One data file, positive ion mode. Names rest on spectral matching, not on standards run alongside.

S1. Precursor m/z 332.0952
(143.032 10) C4H8NaO4+
(149.060 6)
(175.046 7)
(176.033 7)
(210.074 7) C8H13NNaO4+
(211.058 9) C8H12NaO5+
(226.069 11) C8H13NNaO5+
(228.085 6) C8H15NNaO5+
(234.074 4)
(236.053 6)
(244.079 4) C8H15NNaO6+
(252.085 7) C10H15NNaO5+
(272.074 15) C9H15NNaO7+
(296.074 15)
(314.084 100) C11H17NNaO8+
(315.088 14)
(332.095 90) C11H19NNaO9+ precursor
Interpretation: Level 2: N-acetylneuraminate | C11H19NO9 | [M+Na]+ | CC(=O)NC1C(O)CC(O)(C(=O)O)OC1C(O)C(O)CO. Compound class: Organic oxygen compounds / Organooxygen compounds. Retention time: 17 s.

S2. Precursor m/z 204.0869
(60.045 6) C2H6NO+
(84.045 18) C4H6NO+
(85.029 7) C4H5O2+
(96.044 10) C5H6NO+
(97.029 5) C5H5O2+
(98.060 11) C5H8NO+
(126.055 47) C6H8NO2+
(138.055 100) C7H8NO2+
(139.059 8)
(144.066 37) C6H10NO3+
(168.066 15) C8H10NO3+
(186.076 10) C8H12NO4+
(204.087 5) C8H14NO5+ precursor
Interpretation: The ion is C8H14NO5+. Class: Organooxygen compounds. Retention time: 19 s.

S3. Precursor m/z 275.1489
(59.050 5) C3H7O+
(67.055 7) C5H7+
(71.050 9) C4H7O+
(95.049 7) C6H7O+
(99.044 100) C5H7O2+
(107.086 33) C8H11+
(109.101 17) C8H13+
(125.096 85) C8H13O+
(141.055 5) C7H9O3+
(143.107 28) C8H15O2+
(153.091 6) C9H13O2+
(155.107 9) C9H15O2+
(173.118 19) C9H17O3+
(181.086 13) C10H13O3+
(199.097 6) C10H15O4+
(239.128 9) C13H19O4+
(241.144 27)
(275.148 9) C13H23O6+ precursor
Interpretation: C13H23O6+; most likely C13H22O6 as [M+H]+. No structure assigned. Retention time: 126 s.

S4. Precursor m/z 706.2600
(181.050 100) C9H9O4+
(182.053 9)
(185.081 17) C9H13O4+
(199.060 11) C9H11O5+
(325.092 4) C15H17O8+
(343.103 6) C15H19O9+
Interpretation: C30H44NO18+; most likely C30H40O18 as [M+NH4]+. No structure assigned. Class: Tannins. Retention time: 123 s.

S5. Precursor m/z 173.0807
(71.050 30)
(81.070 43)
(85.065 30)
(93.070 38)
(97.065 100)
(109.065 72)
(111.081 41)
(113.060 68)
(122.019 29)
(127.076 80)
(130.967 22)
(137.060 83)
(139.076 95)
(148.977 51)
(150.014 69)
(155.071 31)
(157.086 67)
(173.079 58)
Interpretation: Unassigned. Retention time: 74 s.

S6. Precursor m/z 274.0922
(60.045 21) C2H6NO+
(85.029 27) C4H5O2+
(93.055 19) C3H9O3+
(97.029 21) C5H5O2+
(112.039 15) C5H6NO2+
(113.071 35)
(121.029 100) C7H5O2+
(130.050 20) C5H8NO3+
(141.066 21)
(150.055 14) C8H8NO2+
(151.039 25) C8H7O3+
(167.034 52) C8H7O4+
(179.034 20) C9H7O4+
(185.040 19)
(196.061 16) C9H10NO4+
(197.045 40) C9H9O5+
(200.044 16)
(274.092 29) C11H16NO7+ precursor
Interpretation: The ion is C11H16NO7+. Retention time: 20 s.

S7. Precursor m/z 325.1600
(59.050 1) C3H7O+
(71.050 2) C4H7O+
(87.044 3) C4H7O2+
(89.060 3) C4H9O2+
(95.049 2) C6H7O+
(95.086 1) C7H11+
(99.044 2) C5H7O2+
(109.065 2) C7H9O+
(123.080 2) C8H11O+
(125.060 2) C7H9O2+
(167.070 1) C9H11O3+
(181.050 4) C9H9O4+
(197.117 1) C11H17O3+
(261.064 1)
(293.062 1)
(307.151 14) C12H23N2O7+
(308.154 3)
(325.162 100) C12H25N2O8+ precursor
Interpretation: Best formula C12H24N2O8 as [M+H]+; not identified further. Retention time: 110 s.

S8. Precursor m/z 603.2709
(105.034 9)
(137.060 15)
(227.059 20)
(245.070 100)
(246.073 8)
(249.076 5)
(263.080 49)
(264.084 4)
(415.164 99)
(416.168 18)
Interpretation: No annotation. Retention time: 140 s.

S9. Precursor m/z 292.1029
(60.045 29) C2H6NO+
(70.066 18) C4H8N+
(84.045 29) C4H6NO+
(85.029 22) C4H5O2+
(103.039 22) C4H7O3+
(112.040 22) C5H6NO2+
(121.029 100) C7H5O2+
(126.055 21) C6H8NO2+
(130.050 34) C5H8NO3+
(151.039 21) C8H7O3+
(160.061 21) C6H10NO4+
(167.034 61) C8H7O4+
(179.034 21) C9H7O4+
(196.061 18) C9H10NO4+
(197.045 42) C9H9O5+
(232.082 34) C9H14NO6+
(274.093 52) C11H16NO7+
(292.104 18) C11H18NO8+ precursor
Interpretation: The ion is C11H18NO8+. Class: Organooxygen compounds. Retention time: 21 s.

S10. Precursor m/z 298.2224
(69.070 9) C5H9+
(87.081 26) C5H11O+
(89.060 100) C4H9O2+
(90.063 4)
(99.044 9) C5H7O2+
(107.049 4) C7H7O+
(107.086 4) C8H11+
(109.065 4) C7H9O+
(123.080 4) C8H11O+
(131.107 30) C7H15O2+
(133.086 42) C6H13O3+
(135.080 4) C9H11O+
(153.091 5) C9H13O2+
(175.133 9)
(177.112 8)
(239.149 5) C10H23O6+
(281.196 39) C13H29O6+
(282.199 7)
Interpretation: C13H32NO6+; most likely C13H28O6 as [M+NH4]+. No structure assigned. Retention time: 135 s.

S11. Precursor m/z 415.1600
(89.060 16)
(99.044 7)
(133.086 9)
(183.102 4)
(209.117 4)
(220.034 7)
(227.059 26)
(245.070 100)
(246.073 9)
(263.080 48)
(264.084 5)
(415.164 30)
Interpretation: Unassigned. Retention time: 141 s.

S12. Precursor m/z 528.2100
(155.070 4) C8H11O3+
(181.050 100) C9H9O4+
(182.053 11)
(185.081 6) C9H13O4+
(199.060 7) C9H11O5+
(267.157 17)
(325.092 5) C15H17O8+
Interpretation: C24H34NO12+; most likely C24H30O12 as [M+NH4]+. No structure assigned. Class: Tannins. Retention time: 132 s.

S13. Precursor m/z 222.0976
(60.045 7) C2H6NO+
(84.045 23) C4H6NO+
(96.044 8) C5H6NO+
(98.060 10) C5H8NO+
(126.055 65) C6H8NO2+
(127.058 5)
(138.055 100) C7H8NO2+
(139.059 8)
(144.066 38) C6H10NO3+
(168.066 24) C8H10NO3+
(186.076 21) C8H12NO4+
(204.087 15) C8H14NO5+
Interpretation: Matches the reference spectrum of N-acetylglucosamine. Formula C8H15NO6, ion [M+H]+, structure C(O)C1OC(O)C(NC(C)=O)C(O)C1O. Could also be N-Acetyl-D-Mannosamine (CC(O)=NC(C=O)C(O)C(O)C(O)CO). Compound class: Organic oxygen compounds > Organooxygen compounds. Retention time: 18 s.

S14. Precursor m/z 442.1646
(72.081 18) C4H10N+
(89.060 14) C4H9O2+
(106.065 100) C7H8N+
(127.039 16) C6H7O3+
(130.050 14) C5H8NO3+
(132.066 12) C5H10NO3+
(140.068 37)
(146.060 41) C9H8NO+
(160.043 65) C6H10NO2S+
(173.072 22) C10H9N2O+
(201.066 41) C11H9N2O2+
(248.092 33) C13H14NO4+
(259.070 22) C10H13NO7+•
(265.118 97) C13H17N2O4+
(266.097 17) C12H16N3O2S+
(283.129 24) C13H19N2O5+
(333.090 90) C16H17N2O4S+
(334.094 20)
Interpretation: C19H28N3O7S+; most likely C19H27N3O7S as [M+H]+. No structure assigned. Class: Carboxylic acids and derivatives. Retention time: 108 s.
Possible structures for C19H27N3O7S [M+H]+ (probability): CC1(C)SC(C(NC(=O)C(N)c2ccccc2)C(=O)OCC(O)CO)NC1C(=O)O (in silico), p=0.17 | CC1(C)SC(C(NC(=O)C(N)c2ccccc2)C(=O)O)NC1C(=O)OCC(O)CO (in silico), p=0.03 | something else, p=0.80

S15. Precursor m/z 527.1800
(81.034 5) C5H5O+
(97.029 5) C5H5O2+
(125.060 4) C7H9O2+
(151.039 100) C8H7O3+
(153.055 5) C8H9O3+
(169.050 18) C8H9O4+
(181.050 85) C9H9O4+
(182.053 7)
(185.081 9) C9H13O4+
(199.060 6) C9H11O5+
(295.081 12) C14H15O7+
(313.091 7) C14H17O8+
(325.092 4) C15H17O8+
Interpretation: C24H31O13+; most likely C24H30O13 as [M+H]+. No structure assigned. Class: Tannins. Retention time: 123 s.

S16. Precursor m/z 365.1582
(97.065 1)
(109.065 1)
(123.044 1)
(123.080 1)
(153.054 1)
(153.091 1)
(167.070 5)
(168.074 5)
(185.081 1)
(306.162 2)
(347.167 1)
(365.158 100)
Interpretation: Not annotated. Retention time: 104 s.

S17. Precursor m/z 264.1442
(86.097 21) C5H12N+
(87.044 6) C4H7O2+
(88.039 11) C3H6NO2+
(98.097 10) C6H12N+
(103.039 7) C4H7O3+
(131.058 12)
(132.102 6) C6H14NO2+
(144.102 18) C7H14NO2+
(164.985 49)
(182.118 16) C10H16NO2+
(200.128 100) C10H18NO3+
(201.132 12)
(218.139 49) C10H20NO4+
(228.123 51) C11H18NO4+
(229.127 7)
(246.134 84) C11H20NO5+
(247.137 11)
(264.144 8) C11H22NO6+ precursor
Interpretation: C11H22NO6+; most likely C11H21NO6 as [M+H]+. No structure assigned. Class: Carboxylic acids and derivatives. Retention time: 25 s.
Possible structures for C11H21NO6 [M+H]+ (probability): CC(C)CC(NCC(=O)C(O)C(O)CO)C(=O)O, p=0.19 | CC(C)CC(NCC1(O)OCC(O)C1O)C(=O)O (in silico), p=0.06 | something else, p=0.75

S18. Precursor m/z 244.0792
(104.107 1) C5H14NO+
(124.037 2) C4H7NNaO2+
(143.032 2) C4H8NaO4+
(148.037 1)
(203.053 1) C6H12NaO6+
(226.069 15) C8H13NNaO5+
(227.072 2)
(244.079 100) C8H15NNaO6+ precursor
Interpretation: C8H15NNaO6+; most likely C8H15NO6 as [M+Na]+. No structure assigned. Class: Organooxygen compounds. Retention time: 17 s.
Possible structures for C8H15NO6 [M+Na]+ (probability): N-Acetyl-D-Mannosamine, CC(=O)NC(C=O)C(O)C(O)C(O)CO, p=0.20 | N#CCC(O)C(O)C(O)C(O)C(O)CO (in silico), p=0.09 | N-acetylglucosamine, CC(=O)NC1C(O)OC(CO)C(O)C1O, p=0.07 | something else, p=0.64

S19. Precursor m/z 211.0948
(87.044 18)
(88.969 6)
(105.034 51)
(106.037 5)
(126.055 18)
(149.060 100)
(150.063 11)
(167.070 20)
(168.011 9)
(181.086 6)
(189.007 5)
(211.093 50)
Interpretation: No confident match or formula. Retention time: 32 s.

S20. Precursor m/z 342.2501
(59.050 5) C3H7O+
(59.061 8)
(69.070 8) C5H9+
(74.097 22)
(87.081 22) C5H11O+
(89.060 100) C4H9O2+
(99.044 6) C5H7O2+
(105.034 8) C7H5O+
(131.107 34) C7H15O2+
(133.086 39) C6H13O3+
(163.076 15) C10H11O2+
(175.133 10) C9H19O3+
(177.112 11) C8H17O4+
(181.050 26)
(267.157 23)
(268.160 5)
(325.222 25) C15H33O7+
(326.226 6)
Interpretation: The ion is C15H36NO7+. Class: Organooxygen compounds. Retention time: 140 s.

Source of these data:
Organism or sample type: Homo sapiens
Acquired on: Q Exactive
Method: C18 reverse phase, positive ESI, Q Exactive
Time: day 1
Extract: ethanol-water (9:1)
Material: feces
